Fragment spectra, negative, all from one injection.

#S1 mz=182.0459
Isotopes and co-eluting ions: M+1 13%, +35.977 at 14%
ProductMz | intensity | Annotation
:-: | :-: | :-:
105.9310 | 9 | 
138.0560 | 100 | C7H8NO2- (CO2 lost)
172.8929 | 9 | 
182.0462 | 74 | precursor
C8H8NO4-; most likely C8H9NO4 as [M-H]-. No structure assigned. (p = 0.98). tR 0.8 min. Energy setting: 20.
Chance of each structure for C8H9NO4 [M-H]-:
- Dihydroxyphenylglycine, NC(C(=O)O)c1cc(O)cc(O)c1 (0.30)
- something else (0.70)

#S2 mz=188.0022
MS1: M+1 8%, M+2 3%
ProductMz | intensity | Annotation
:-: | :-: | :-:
53.9596 | 7 | 
70.0581 | 8 | 
79.9573 | 100 | 
108.0454 | 81 | C6H6NO- (SO3 lost)
109.1496 | 8 | 
126.9115 | 8 | 
188.0022 | 45 | precursor
C6H6NO4S-; most likely C6H7NO4S as [M-H]-. No structure assigned. (p = 0.96). tR 0.8 min. Energy setting: 40.
Chance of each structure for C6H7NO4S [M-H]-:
- 2-Aminophenyl sulfate, Nc1ccccc1OS(=O)(=O)O (0.13)
- 2-aminophenol-4-sulfonic acid, Nc1cc(S(=O)(=O)O)ccc1O (0.12)
- Cc1ccc(OS(=O)(=O)O)cn1 (in silico) (0.08)
- something else (0.67)

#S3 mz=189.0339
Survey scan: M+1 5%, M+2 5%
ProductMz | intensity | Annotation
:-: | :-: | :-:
79.9573 | 29 | 
80.9652 | 46 | HO3S-
81.0460 | 16 | C4H5N2-
94.9811 | 8 | CH3O3S- (C5H6N2 lost)
100.9331 | 4 | 
106.9812 | 16 | C2H3O3S- (C4H6N2 lost)
124.0072 | 18 | C2H6NO3S- (C4H3N lost)
136.9668 | 2 | 
158.8689 | 3 | 
178.9344 | 3 | 
189.0340 | 100 | precursor
Ion formula C6H9N2O3S-; adduct and structure open. (p = 1.00). tR 0.9 min. Energy setting: 40.

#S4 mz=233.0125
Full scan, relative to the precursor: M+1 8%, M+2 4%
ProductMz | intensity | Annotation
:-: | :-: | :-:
79.9573 | 12 | 
80.9652 | 4 | HO3S-
123.0452 | 66 | C7H7O2-
153.0558 | 100 | C8H9O3- (SO3 lost)
158.8693 | 2 | 
188.8800 | 5 | 
201.0722 | 9 | 
202.0788 | 36 | 
203.0868 | 32 | 
214.9151 | 3 | 
233.0125 | 59 | precursor
C8H9O6S-; most likely C8H10O6S as [M-H]-. No structure assigned. (p = 0.99). tR 1.0 min. Energy setting: 40.
Chance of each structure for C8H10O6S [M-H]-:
- Hydroxy Tyrosol 4-Sulfate, O=S(=O)(O)Oc1ccc(CCO)cc1O (0.08)
- Hydroxytyrosol 3'-sulfate, O=S(=O)(O)Oc1cc(CCO)ccc1O (0.07)
- something else (0.85)

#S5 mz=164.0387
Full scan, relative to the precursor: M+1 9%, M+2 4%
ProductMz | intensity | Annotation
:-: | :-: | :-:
79.9573 | 62 | 
80.9652 | 100 | HO3S- (C5H9N lost)
117.9193 | 8 | 
164.0384 | 84 | precursor
C5H10NO3S-; most likely C5H11NO3S as [M-H]-. No structure assigned. (p = 0.98). tR 1.0 min. Energy setting: 40.
Chance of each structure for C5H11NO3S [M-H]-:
- Methionine sulfoxide, C[S+]([O-])CCC(N)C(=O)O (0.13)
- Piperidine-4-sulfonic acid, O=S(=O)(O)C1CCNCC1 (0.04)
- something else (0.83)

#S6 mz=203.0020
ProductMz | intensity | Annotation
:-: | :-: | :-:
59.0138 | 72 | C2H3O2-
123.0452 | 100 | C7H7O2- (SO3 lost)
137.9109 | 7 | 
201.0714 | 64 | 
203.0027 | 34 | precursor
Ion formula C7H7O5S-; adduct and structure open. (p = 0.95). tR 1.1 min. Energy setting: 40.

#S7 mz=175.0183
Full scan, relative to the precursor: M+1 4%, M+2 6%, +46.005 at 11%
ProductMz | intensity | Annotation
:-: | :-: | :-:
67.0302 | 21 | C3H3N2-
79.9573 | 30 | 
80.9651 | 75 | HO3S- (C5H6N2 lost)
94.9808 | 6 | CH3O3S- (C4H4N2 lost)
106.9807 | 17 | C2H3O3S- (C3H4N2 lost)
115.9551 | 2 | 
130.9643 | 2 | 
156.9431 | 2 | 
175.0182 | 100 | precursor
Ion formula C5H7N2O3S-; adduct and structure open. (p = 1.00). tR 1.1 min. Energy setting: 40.

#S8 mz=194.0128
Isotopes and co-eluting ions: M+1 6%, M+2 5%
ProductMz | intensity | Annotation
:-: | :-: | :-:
79.9574 | 26 | 
80.9652 | 26 | HO3S-
86.0249 | 10 | C3H4NO2-
106.9809 | 12 | C2H3O3S- (C3H5NO2 lost)
121.9918 | 4 | C2H4NO3S- (C3H4O2 lost)
124.0075 | 58 | C2H6NO3S- (C3H2O2 lost)
194.0130 | 100 | precursor
C5H8NO5S-; most likely C5H9NO5S as [M-H]-. No structure assigned. (p = 0.93). tR 1.3 min. Energy setting: 40.
Chance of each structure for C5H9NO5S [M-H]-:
- 2-(2-oxopropanoylamino)ethanesulfonic acid, CC(=O)C(=O)NCCS(=O)(=O)O (in silico) (0.22)
- something else (0.78)

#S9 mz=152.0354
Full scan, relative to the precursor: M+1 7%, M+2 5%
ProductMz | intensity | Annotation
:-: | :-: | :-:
50.0038 | 20 | C3N-
66.0351 | 15 | C4H4N- (C3H2O3 lost)
68.0143 | 70 | C3H2NO- (C4H4O2 lost)
69.0347 | 21 | C4H5O- (C3HNO2 lost)
79.0188 | 38 | C5H3O- (C2H3NO2 lost)
80.0507 | 15 | C5H6N- (C2O3 lost)
81.9533 | 24 | 
82.0299 | 38 | C4H4NO- (C3H2O2 lost)
82.9612 | 32 | 
94.0293 | 26 | C5H4NO- (C2H2O2 lost)
96.0455 | 68 | C5H6NO- (C2O2 lost)
109.0167 | 43 | C5H3NO2-•
124.0404 | 100 | C6H6NO2- (CO lost)
152.0356 | 100 | precursor
Ion formula C7H6NO3-; adduct and structure open. (p = 1.00). tR 1.4 min. Energy setting: 40.

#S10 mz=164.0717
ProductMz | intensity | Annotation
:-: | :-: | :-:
62.0411 | 37 | 
94.0300 | 100 | C5H4NO- (C4H6O lost)
136.0407 | 66 | C7H6NO2- (C2H4 lost)
164.0723 | 87 | precursor
C9H10NO2-; most likely C9H11NO2 as [M-H]-. No structure assigned. (p = 0.95). tR 1.4 min. Energy setting: 10.

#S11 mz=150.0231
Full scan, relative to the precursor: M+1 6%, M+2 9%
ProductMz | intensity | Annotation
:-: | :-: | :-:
79.9574 | 67 | 
80.9652 | 100 | HO3S- (C4H7N lost)
106.9811 | 2 | 
150.0231 | 82 | precursor
C4H8NO3S-; most likely C4H9NO3S as [M-H]-. No structure assigned. Class: Organic sulfonic acids and derivatives. (p = 0.99). tR 1.4 min. Energy setting: 40.
Chance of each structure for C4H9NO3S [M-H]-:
- 2-(ethylideneamino)ethanesulfonic acid, CC=NCCS(=O)(=O)O (0.23)
- 1-(ethenylamino)ethanesulfonic acid, C=CNC(C)S(=O)(=O)O (0.21)
- pyrrolidine-2-sulfonic acid, O=S(=O)(O)C1CCCN1 (0.07)
- something else (0.49)

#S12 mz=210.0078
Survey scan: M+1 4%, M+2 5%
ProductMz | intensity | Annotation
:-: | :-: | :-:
79.9574 | 28 | 
80.9652 | 24 | HO3S-
86.0246 | 1 | 
88.0039 | 2 | C2H2NO3-
94.9811 | 2 | CH3O3S-
102.0197 | 2 | C3H4NO3-
106.9809 | 16 | C2H3O3S-
108.9966 | 7 | C2H5O3S-
149.9868 | 35 | C3H4NO4S- (C2H4O2 lost)
201.0715 | 3 | 
202.0788 | 13 | 
203.0864 | 11 | 
210.0079 | 100 | precursor
Ion formula C5H8NO6S-; adduct and structure open. (p = 1.00). tR 1.4 min. Energy setting: 40.

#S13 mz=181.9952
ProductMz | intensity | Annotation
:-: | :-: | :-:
66.0350 | 14 | C4H4N-
79.9572 | 13 | 
80.9651 | 10 | HO3S-
82.0302 | 3 | 
94.0299 | 5 | 
106.9809 | 87 | C2H3O3S- (C2H5NS lost)
108.0455 | 7 | 
110.0245 | 8 | 
120.0456 | 4 | 
124.0074 | 77 | C2H6NO3S- (C2H2S lost)
134.0250 | 3 | 
148.0074 | 50 | C4H6NO3S- (H2S lost)
181.9951 | 100 | precursor
C4H8NO3S2-; most likely C4H9NO3S2 as [M-H]-. No structure assigned. Class: Organic sulfonic acids and derivatives. (p = 0.99). tR 1.4 min. Energy setting: 40.

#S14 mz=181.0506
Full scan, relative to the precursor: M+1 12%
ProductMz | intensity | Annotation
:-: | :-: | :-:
71.0139 | 68 | C3H3O2-
80.9657 | 5 | 
115.0038 | 100 | C4H3O4- (C5H6 lost)
137.0613 | 5 | C8H9O2- (CO2 lost)
181.0509 | 34 | precursor
C9H9O4-; most likely C9H10O4 as [M-H]-. No structure assigned. (p = 0.91). tR 1.4 min. Energy setting: 40.
Chance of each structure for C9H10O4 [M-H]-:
- O=C(O)C1C2C=CC(C2)C1C(=O)O (0.22)
- something else (0.78)

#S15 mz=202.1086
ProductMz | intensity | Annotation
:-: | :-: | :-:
55.0190 | 36 | C3H3O-
57.0347 | 10 | C3H5O-
58.0299 | 58 | C2H4NO-
59.0139 | 98 | C2H3O2-
83.0138 | 23 | C4H3O2-
84.0456 | 21 | C4H6NO-
86.0248 | 22 | C3H4NO2-
94.0299 | 15 | C5H4NO-
99.9258 | 10 | 
100.0405 | 85 | C4H6NO2-
112.0405 | 100 | C5H6NO2- (C4H10O2 lost)
124.0408 | 10 | C6H6NO2- (C3H10O2 lost)
128.0356 | 54 | C5H6NO3- (C4H10O lost)
142.0511 | 11 | C6H8NO3- (C3H8O lost)
Ion formula C9H16NO4-; adduct and structure open. (p = 0.95). tR 1.4 min. Energy setting: 50.

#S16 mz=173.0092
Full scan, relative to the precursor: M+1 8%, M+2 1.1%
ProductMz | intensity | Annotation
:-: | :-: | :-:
53.0035 | 4 | C3HO-
55.0188 | 13 | C3H3O-
57.0346 | 6 | C3H5O-
59.0140 | 10 | C2H3O2- acetate or sugar cross-ring ion
71.0139 | 100 | C3H3O2-
73.0298 | 7 | C3H5O2- (C3O4 lost)
83.0141 | 5 | C4H3O2- (C2H2O4 lost)
87.0088 | 5 | C3H3O3- (C3H2O3 lost)
99.0088 | 43 | C4H3O3- (C2H2O3 lost)
112.9880 | 28 | C4HO4- (piece *C1OC(=O)C(=O)C1=O)
124.9880 | 32 | 
142.9987 | 94 | C5H3O5- (CH2O lost)
154.9474 | 72 | 
173.0091 | 23 | precursor
Dehydroascorbic acid, C6H6O6, [M-H]-, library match (level 2). SMILES OC(CO)C1OC(=O)C(=O)C1=O. tR 1.6 min. Energy setting: 40.

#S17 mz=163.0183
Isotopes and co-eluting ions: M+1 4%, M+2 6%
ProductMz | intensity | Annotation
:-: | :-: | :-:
79.9573 | 8 | 
80.9652 | 40 | HO3S- (C4H6N2 lost)
136.0074 | 100 | C3H6NO3S- (HCN lost)
163.0181 | 11 | precursor
C4H7N2O3S-; most likely C4H8N2O3S as [M-H]-. No structure assigned. (p = 0.92). tR 1.8 min. Energy setting: 40.

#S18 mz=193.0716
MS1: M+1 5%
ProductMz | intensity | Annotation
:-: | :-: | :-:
59.0139 | 100 | C2H3O2-
66.9866 | 8 | 
71.0141 | 14 | C3H3O2-
73.0297 | 12 | C3H5O2-
79.9575 | 7 | 
80.9655 | 9 | 
83.0140 | 7 | C4H3O2-
85.0297 | 13 | C4H5O2-
88.8762 | 7 | 
89.9787 | 15 | 
101.0246 | 30 | C4H5O3- (C3H8O3 lost)
133.9686 | 13 | 
174.9011 | 18 | 
193.0694 | 7 | 
Ion formula C7H13O6-; adduct and structure open. Class: Organooxygen compounds. (p = 1.00). tR 1.9 min. Energy setting: 40.
Chance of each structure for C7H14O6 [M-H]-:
- Methyl beta-galactoside, COC1OC(CO)C(O)C(O)C1O (0.21)
- Methyl alpha-glucofuranoside, COC1OC(C(O)CO)C(O)C1O (0.11)
- 2-(2-hydroxyethoxy)-5-(hydroxymethyl)oxolane-3,4-diol, OCCOC1OC(CO)C(O)C1O (0.04)
- methyl alpha-fructofuranoside, COC1(CO)OC(CO)C(O)C1O (0.03)
- something else (0.61)

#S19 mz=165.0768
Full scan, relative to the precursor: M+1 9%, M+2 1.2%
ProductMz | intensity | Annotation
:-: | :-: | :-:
55.0191 | 8 | C3H3O-
57.0349 | 10 | C3H5O-
59.0139 | 100 | C2H3O2-
69.0347 | 9 | C4H5O- (C2H8O4 lost)
71.0139 | 52 | C3H3O2- (C3H10O3 lost)
73.0295 | 44 | C3H5O2- (C3H8O3 lost)
83.0141 | 8 | C4H3O2- (C2H10O3 lost)
85.0295 | 47 | C4H5O2- (C2H8O3 lost)
89.0244 | 41 | C3H5O3- (C3H8O2 lost)
101.0244 | 41 | C4H5O3- (C2H8O2 lost)
103.0400 | 20 | C4H7O3- (C2H6O2 lost)
111.0457 | 8 | C6H7O2- (3 H2O lost)
147.0664 | 18 | C6H11O4- (H2O lost)
165.0770 | 54 | precursor
C6H13O5-; most likely C6H14O5 as [M-H]-. No structure assigned. Class: Organooxygen compounds. (p = 0.99). tR 2.0 min. Energy setting: 40.
Chance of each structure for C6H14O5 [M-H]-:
- Fucitol, CC(O)C(O)C(O)C(O)CO (0.47)
- hexane-1,2,3,4,6-pentol, OCCC(O)C(O)C(O)CO (0.12)
- hexane-1,1,4,5,6-pentol, OCC(O)C(O)CCC(O)O (0.05)
- hexane-2,3,3,4,5-pentol, CC(O)C(O)C(O)(O)C(C)O (0.03)
- something else (0.33)

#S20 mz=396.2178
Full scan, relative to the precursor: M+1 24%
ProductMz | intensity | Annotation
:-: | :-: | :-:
201.0275 | 4 | 
201.0715 | 26 | 
202.0788 | 100 | 
203.0873 | 83 | 
351.1971 | 7 | C23H27O3- (CH3NO lost)
380.1917 | 6 | 
396.2190 | 69 | precursor
Level 4: C24H31NO4 | [M-H]-. tR 2.1 min. Energy setting: 40.

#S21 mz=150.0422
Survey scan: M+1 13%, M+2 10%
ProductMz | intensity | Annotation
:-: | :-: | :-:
66.0098 | 9 | 
78.0099 | 2 | C3N3- (C2H4N2O lost)
107.0367 | 7 | C4H3N4- (HNCO lost)
108.0205 | 13 | C4H2N3O- (CH2N2 lost)
126.0310 | 13 | 
133.0157 | 100 | 
150.0423 | 59 | precursor
C5H5N5O, seen as [M-H]-. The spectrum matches guanine, Nc1nc(=O)c2[nH]cnc2[nH]1 (MSI level 2). tR 2.1 min. Energy setting: 40.

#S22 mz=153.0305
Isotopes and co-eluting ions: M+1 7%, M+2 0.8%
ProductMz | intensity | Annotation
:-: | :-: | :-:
82.0297 | 16 | C4H4NO- (C2HNO2 lost)
97.9779 | 9 | 
109.0412 | 9 | C5H5N2O- (CO2 lost)
110.0249 | 41 | C5H4NO2- (HNCO lost)
153.0306 | 100 | precursor
C6H5N2O3-; most likely C6H6N2O3 as [M-H]-. No structure assigned. (p = 0.99). tR 2.3 min. Energy setting: 40.

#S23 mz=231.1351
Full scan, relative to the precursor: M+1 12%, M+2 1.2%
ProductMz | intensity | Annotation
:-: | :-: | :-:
73.0297 | 2 | 
73.0408 | 16 | C2H5N2O-
74.0250 | 3 | 
130.0874 | 99 | C6H12NO2-
143.1191 | 40 | C7H15N2O- (C3H4O3 lost)
187.1089 | 100 | C8H15N2O3- (C2H4O lost)
187.1304 | 4 | 
201.0711 | 18 | 
202.0788 | 46 | 
203.0865 | 43 | 
231.1353 | 28 | precursor
C10H19N2O4-; most likely C10H20N2O4 as [M-H]-. No structure assigned. (p = 0.96). tR 2.3 min. Energy setting: 40.
Chance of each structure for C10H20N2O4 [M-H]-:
- Threonylleucine, CC(C)CC(NC(=O)C(N)C(C)O)C(=O)O (0.30)
- Thr-Ile, CCC(C)C(NC(=O)C(N)C(C)O)C(=O)O (0.20)
- something else (0.50)

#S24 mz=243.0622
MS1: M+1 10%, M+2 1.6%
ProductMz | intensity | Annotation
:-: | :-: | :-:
59.0138 | 11 | C2H3O2-
82.0296 | 4 | 
83.0139 | 3 | 
96.9599 | 15 | 
110.0248 | 16 | C5H4NO2-
111.0203 | 12 | C4H3N2O2-
138.9709 | 4 | 
140.0353 | 10 | C6H6NO3-
153.0306 | 100 | C6H5N2O3- (C3H6O3 lost)
183.0408 | 11 | C7H7N2O4- (C2H4O2 lost)
201.0713 | 16 | 
202.0788 | 56 | 
203.0867 | 45 | 
225.1501 | 3 | 
Ion formula C9H11N2O6-; adduct and structure open. (p = 1.00). tR 2.3 min. Energy setting: 60.

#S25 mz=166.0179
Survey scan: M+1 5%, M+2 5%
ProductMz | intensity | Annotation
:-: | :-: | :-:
68.9959 | 24 | 
79.9574 | 100 | 
80.9573 | 21 | 
80.9652 | 83 | HO3S- (C4H7NO lost)
123.0457 | 22 | 
137.0104 | 37 | 
148.9739 | 31 | 
C4H8NO4S-; most likely C4H9NO4S as [M-H]-. No structure assigned. (p = 0.97). tR 2.3 min. Energy setting: 20.
Chance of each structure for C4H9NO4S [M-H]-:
- N-Acetyltaurine, CC(=O)NCCS(=O)(=O)O (0.35)
- 3-amino-4-oxobutane-1-sulfonic acid, NC(C=O)CCS(=O)(=O)O (0.04)
- 2-(2-oxoethylamino)ethanesulfonic acid, O=CCNCCS(=O)(=O)O (0.03)
- something else (0.58)

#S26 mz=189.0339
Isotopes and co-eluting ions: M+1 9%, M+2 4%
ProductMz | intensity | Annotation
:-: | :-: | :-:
70.0299 | 15 | C3H4NO-
74.0248 | 100 | C2H4NO2-
93.0462 | 3 | 
96.0332 | 3 | 
99.0565 | 33 | C4H7N2O- (C2H2O2S lost)
109.0411 | 3 | 
111.0565 | 45 | C5H7N2O- (CH2O2S lost)
129.0369 | 4 | 
143.0463 | 63 | C5H7N2O3- (CH2S lost)
147.0327 | 11 | 
155.0464 | 92 | C6H7N2O3- (H2S lost)
159.0326 | 3 | 
173.0478 | 4 | 
189.0345 | 18 | precursor
C6H9N2O3S-; most likely C6H10N2O3S as [M-H]-. No structure assigned. (p = 0.99). tR 2.3 min. Energy setting: 40.
Chance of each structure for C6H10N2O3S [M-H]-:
- 2-[[(4R)-1,3-thiazolidine-4-carbonyl]amino]acetic acid, O=C(O)CNC(=O)C1CSCN1 (in silico) (0.23)
- something else (0.77)

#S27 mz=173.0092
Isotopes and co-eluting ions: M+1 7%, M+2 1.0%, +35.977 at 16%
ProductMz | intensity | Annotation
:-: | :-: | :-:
53.0033 | 5 | C3HO-
55.0191 | 16 | C3H3O-
59.0138 | 8 | C2H3O2- acetate or sugar cross-ring ion
68.9985 | 6 | C3HO2-
71.0139 | 86 | C3H3O2-
73.0296 | 7 | C3H5O2- (C3O4 lost)
87.0087 | 5 | C3H3O3- (C3H2O3 lost)
99.0088 | 35 | C4H3O3- (C2H2O3 lost)
111.0094 | 7 | C5H3O3- (CH2O3 lost)
112.9879 | 26 | C4HO4- (piece *C1OC(=O)C(=O)C1=O)
124.9881 | 23 | 
142.9987 | 94 | C5H3O5- (CH2O lost)
154.9475 | 100 | 
173.0084 | 17 | precursor
[M-H]-, C6H6O6, O=C1OC(C(O)CO)C(=O)C1=O, Dehydroascorbic acid [level 2]. tR 2.3 min. Energy setting: 40.

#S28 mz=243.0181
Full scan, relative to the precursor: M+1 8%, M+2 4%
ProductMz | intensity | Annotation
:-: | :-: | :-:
59.0138 | 6 | C2H3O2-
79.9573 | 8 | 
80.9652 | 8 | HO3S-
87.0086 | 2 | 
96.9600 | 75 | HO4S-
138.9706 | 35 | C2H3O5S-
153.0305 | 6 | 
181.1596 | 3 | 
201.0718 | 3 | 
202.0788 | 12 | 
203.0867 | 9 | 
225.0071 | 10 | C6H9O7S- (H2O lost)
225.1496 | 4 | 
243.0179 | 100 | precursor
C6H11O8S-; most likely C6H12O8S as [M-H]-. No structure assigned. (p = 0.97). tR 2.3 min. Energy setting: 40.
Chance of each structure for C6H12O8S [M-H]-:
- CC1OC(O)C(OS(=O)(=O)O)C(O)C1O (in silico) (0.05)
- 2,3,4,5-tetrahydroxy-6-methyloxane-2-sulfonic acid, CC1OC(O)(S(=O)(=O)O)C(O)C(O)C1O (0.05)
- CC(O)C(O)C(O)C(C=O)OS(=O)(=O)O (in silico) (0.03)
- something else (0.87)

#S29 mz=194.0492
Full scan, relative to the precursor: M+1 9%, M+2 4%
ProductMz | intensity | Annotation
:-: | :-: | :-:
57.0348 | 4 | 
79.9573 | 16 | 
80.9652 | 48 | HO3S-
124.0073 | 35 | C2H6NO3S- (C4H6O lost)
136.0074 | 100 | C3H6NO3S- (C3H6O lost)
176.8954 | 5 | 
194.0493 | 30 | precursor
C6H12NO4S-; most likely C6H13NO4S as [M-H]-. No structure assigned. (p = 1.00). tR 2.4 min. Energy setting: 40.
Chance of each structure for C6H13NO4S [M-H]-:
- CC(=O)CCNCCS(=O)(=O)O (in silico) (0.23)
- something else (0.77)

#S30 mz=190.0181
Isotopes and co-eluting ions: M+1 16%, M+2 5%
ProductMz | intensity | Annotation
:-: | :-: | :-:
59.0139 | 4 | C2H3O2-
85.0294 | 3 | 
102.0197 | 5 | C3H4NO3- (C3H4OS lost)
112.0405 | 100 | C5H6NO2- (CH2O2S lost)
130.8687 | 4 | 
132.0127 | 6 | C4H6NO2S- (C2H2O2 lost)
144.0462 | 6 | 
147.0322 | 4 | 
148.0358 | 7 | 
156.0497 | 3 | 
190.0188 | 9 | precursor
C6H8NO4S-; most likely C6H9NO4S as [M-H]-. No structure assigned. (p = 0.78). tR 2.4 min. Energy setting: 40.
Chance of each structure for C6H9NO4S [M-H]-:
- 2-[3-oxo-2-(sulfanyloxyamino)cyclobutyl]acetic acid, O=C(O)CC1CC(=O)C1NOS (0.05)
- 2-(2-oxopropanoylamino)-3-sulfanylpropanoic acid, CC(=O)C(=O)NC(CS)C(=O)O (in silico) (0.05)
- 4-formamido-5-oxo-5-sulfanylpentanoic acid, O=CNC(CCC(=O)O)C(=O)S (0.05)
- something else (0.85)

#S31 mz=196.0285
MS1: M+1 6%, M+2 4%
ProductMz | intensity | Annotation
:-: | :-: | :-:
79.9574 | 22 | 
80.9652 | 10 | HO3S-
88.0404 | 3 | C3H6NO2-
106.9810 | 15 | C2H3O3S- (C3H7NO2 lost)
124.0075 | 59 | C2H6NO3S- (C3H4O2 lost)
152.0025 | 25 | C3H6NO4S- (C2H4O lost)
177.8948 | 3 | 
178.9039 | 1 | 
196.0286 | 100 | precursor
C5H10NO5S-; most likely C5H11NO5S as [M-H]-. No structure assigned. (p = 1.00). tR 2.4 min. Energy setting: 40.
Chance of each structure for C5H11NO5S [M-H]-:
- 2-(2-hydroxypropanoylamino)ethanesulfonic acid, CC(O)C(=O)NCCS(=O)(=O)O (in silico) (0.23)
- something else (0.77)

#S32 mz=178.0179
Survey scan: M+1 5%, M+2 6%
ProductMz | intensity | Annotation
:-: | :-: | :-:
59.0138 | 4 | C2H3O2-
68.0144 | 2 | 
70.0299 | 22 | C3H4NO-
79.9574 | 34 | 
80.9653 | 45 | HO3S- (C5H7NO lost)
84.0453 | 1 | 
94.9804 | 4 | CH3O3S- (C4H5NO lost)
106.9809 | 18 | C2H3O3S- (C3H5NO lost)
114.0565 | 1 | 
121.9924 | 2 | C2H4NO3S- (C3H4O lost)
133.9920 | 2 | C3H4NO3S- (C2H4O lost)
150.0230 | 10 | C4H8NO3S- (CO lost)
178.0182 | 100 | precursor
C5H8NO4S-; most likely C5H9NO4S as [M-H]-. No structure assigned. (p = 0.98). tR 2.4 min. Energy setting: 40.
Chance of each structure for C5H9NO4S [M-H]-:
- O=CC=CNCCS(=O)(=O)O (in silico) (0.16)
- 2-(prop-2-enoylamino)ethanesulfonic acid, C=CC(=O)NCCS(=O)(=O)O (0.06)
- C=CN(C=O)CCS(=O)(=O)O (in silico) (0.04)
- something else (0.74)

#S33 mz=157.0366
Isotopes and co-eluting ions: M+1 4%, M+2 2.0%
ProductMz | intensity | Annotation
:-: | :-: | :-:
59.0139 | 24 | 
59.0253 | 7 | 
71.0252 | 21 | C2H3N2O- (C2H2N2O2 lost)
97.0045 | 99 | C3HN2O2- (CH4N2O lost)
112.9553 | 6 | 
114.0311 | 100 | C3H4N3O2- (HNCO lost)
114.9341 | 19 | 
127.0042 | 3 | 
140.0106 | 5 | C4H2N3O3- (NH3 lost)
157.0377 | 26 | precursor
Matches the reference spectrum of Allantoin. Formula C4H6N4O3, ion [M-H]-, structure N=C(O)NC1N=C(O)N=C1O. Alternative with the same formula: allantonin (NC(=O)Nc1[nH]c(=O)[nH]c1O). tR 2.4 min. Energy setting: 40.

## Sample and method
Acquired on: Thermo Orbitrap Exploris 120
Sample: run type: pooled QC; chromatography: HILIC; Premier ZHILIC column (2.1 × 100 mm, 1.7 μm); material: Colon
Study: In Vivo Metabolic Flux Analysis of Glycolysis and the Pentose Phosphate Pathway Using U-¹³C-Glucose Stable Isotope Tracing
